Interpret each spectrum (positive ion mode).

MsmsSpectrum(SpectrumId="F1", ChargeState="1+", SelectedIonMz=122.0958, mz=[50.015, 51.024, 52.030, 53.024, 53.038, 55.934, 62.013, 66.021, 75.018, 78.033], I=[751, 1000, 689, 156, 240, 356, 173, 166, 208, 594], label=["", "C4H3+ (loss of C4H9N)", "", "", "C4H5+ (loss of C4H7N)", "", "", "", "", "C5H4N+ (loss of C3H8)"])
Interpretation: Ion C8H12N+, likely [M+H]+ of C8H11N; structure open. (p = 0.94). Retention 0.7 min.
Candidates for C8H11N [M+H]+, with the chance of each: N,N-Dimethylaniline, CN(C)c1ccccc1 0.11; 8-methyl-8-azabicyclo[3.2.1]octa-2,6-diene, CN1C2C=CCC1C=C2 0.05; 2,4-Dimethylaniline, Cc1ccc(N)c(C)c1 0.03; none of these 0.81

MsmsSpectrum(SpectrumId="F2", ChargeState="1+", SelectedIonMz=107.0485, mz=[50.015, 51.024, 51.937, 52.999, 55.017, 55.933, 61.007, 62.012, 69.941], I=[1000, 852, 124, 239, 121, 554, 215, 492, 34], label=["", "C4H3+ (loss of C3H4O)", "", "", "C3H3O+ (loss of C4H4)", "", "", "", ""])
Interpretation: Composition C7H7O+; not identified further. (p = 0.99). Retention 0.9 min.

MsmsSpectrum(SpectrumId="F3", ChargeState="1+", SelectedIonMz=159.0435, mz=[50.015, 51.022, 52.025, 62.014, 63.021, 65.041, 74.014, 75.024, 76.017, 77.037], I=[452, 1000, 77, 74, 148, 20, 69, 66, 32, 167], label=["", "C4H3+ (loss of C6H4O2)", "", "", "C5H3+ (loss of C5H4O2)", "", "", "", "", "C6H5+ (loss of C4H2O2)"])
Interpretation: Composition C10H7O2+; not identified further. (p = 1.00). Retention 1.1 min.

MsmsSpectrum(SpectrumId="F4", ChargeState="1+", SelectedIonMz=365.2678, mz=[55.054, 67.053, 77.038, 91.053, 93.067, 95.083, 107.084, 117.069, 141.069, 142.077], I=[683, 978, 1000, 820, 754, 694, 416, 506, 484, 688], label=["C4H7+", "C5H7+", "C6H5+", "C7H7+", "", "", "C8H11+", "C9H9+", "C11H9+", ""])
Interpretation: Ion C22H37O4+, likely [M+H]+ of C22H36O4; structure open. (p = 0.92). Retention 1.5 min.

MsmsSpectrum(SpectrumId="F5", ChargeState="1+", SelectedIonMz=437.2881, mz=[67.055, 81.068, 91.054, 105.069, 111.080, 141.071, 143.070, 143.080, 155.081, 196.126], I=[475, 357, 494, 1000, 958, 559, 453, 391, 528, 371], label=["C5H7+", "C6H9+", "C7H7+", "C8H9+", "C7H11O+", "C11H9+", "C7H11O3+", "", "", ""])
Interpretation: Composition C25H41O6+; not identified further. (p = 0.96). Retention 1.5 min.

MsmsSpectrum(SpectrumId="F6", ChargeState="1+", SelectedIonMz=107.0485, mz=[50.015, 51.022, 53.937, 55.934, 62.012, 73.007], I=[1000, 414, 23, 379, 118, 109], label=["", "C4H3+ (loss of C3H4O)", "", "", "", ""])
Interpretation: Composition C7H7O+; not identified further. (p = 0.99). Retention 1.6 min.

MsmsSpectrum(SpectrumId="F7", ChargeState="1+", SelectedIonMz=363.2527, mz=[55.054, 67.054, 77.038, 79.053, 81.069, 91.053, 105.068, 128.063, 154.074, 155.084], I=[383, 537, 459, 681, 600, 1000, 544, 343, 342, 432], label=["C4H7+", "C5H7+", "C6H5+", "C6H7+", "C6H9+", "C7H7+", "C8H9+", "", "", "C12H11+"])
Interpretation: Ion C22H35O4+, likely [M+H]+ of C22H34O4; structure open. (p = 0.92). Retention 1.6 min.

MsmsSpectrum(SpectrumId="F8", ChargeState="1+", SelectedIonMz=448.3049, mz=[55.054, 67.053, 79.054, 81.070, 91.054, 93.069, 95.085, 105.069, 107.084, 145.099], I=[418, 482, 368, 558, 859, 562, 339, 1000, 359, 357], label=["C4H7+", "C5H7+", "C6H7+", "C6H9+", "C7H7+", "C7H9+", "C7H11+", "C8H9+", "C8H11+", ""])
Interpretation: Composition C26H42NO5+; not identified further. Likely class: Steroids and steroid derivatives. (p = 1.00). Retention 1.9 min.

MsmsSpectrum(SpectrumId="F9", ChargeState="1+", SelectedIonMz=344.3148, mz=[55.054, 57.069, 67.053, 70.065, 88.077, 91.054, 131.075, 143.065, 203.083, 221.135], I=[125, 434, 95, 1000, 413, 119, 97, 98, 123, 94], label=["C4H7+", "C4H9+", "C5H7+", "C4H8N+", "C4H10NO+", "C7H7+", "", "", "", ""])
Interpretation: Composition C20H42NO3+; not identified further. Likely class: Fatty Acyls. (p = 0.97). Retention 2.6 min.

MsmsSpectrum(SpectrumId="F10", ChargeState="1+", SelectedIonMz=365.3512, mz=[55.054, 56.048, 57.070, 69.065, 81.052, 82.064, 83.067, 95.083, 99.090, 154.061], I=[1000, 49, 375, 54, 55, 802, 58, 65, 494, 61], label=["C4H7+", "C3H6N+", "C4H9+", "", "", "C5H8N+", "", "", "C5H11N2+", ""])
Interpretation: Ion C23H45N2O+, likely [M+H]+ of C23H44N2O; structure open. (p = 0.93). Retention 3.1 min.
Candidates for C23H44N2O [M+H]+, with the chance of each: N-(cyclopentylideneamino)octadecanamide, CCCCCCCCCCCCCCCCCC(=O)NN=C1CCCC1 0.13; none of these 0.87

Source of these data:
Organism or sample type: Antarctic bacteria
Instrument: Agilent QTOF
Treatment: lipopolysaccharide (LPS)
Medium: CGA
Study: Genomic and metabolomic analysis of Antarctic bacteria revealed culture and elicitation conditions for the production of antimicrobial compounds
Tags: Metabolome, Antarctic, Bacteria
Accession: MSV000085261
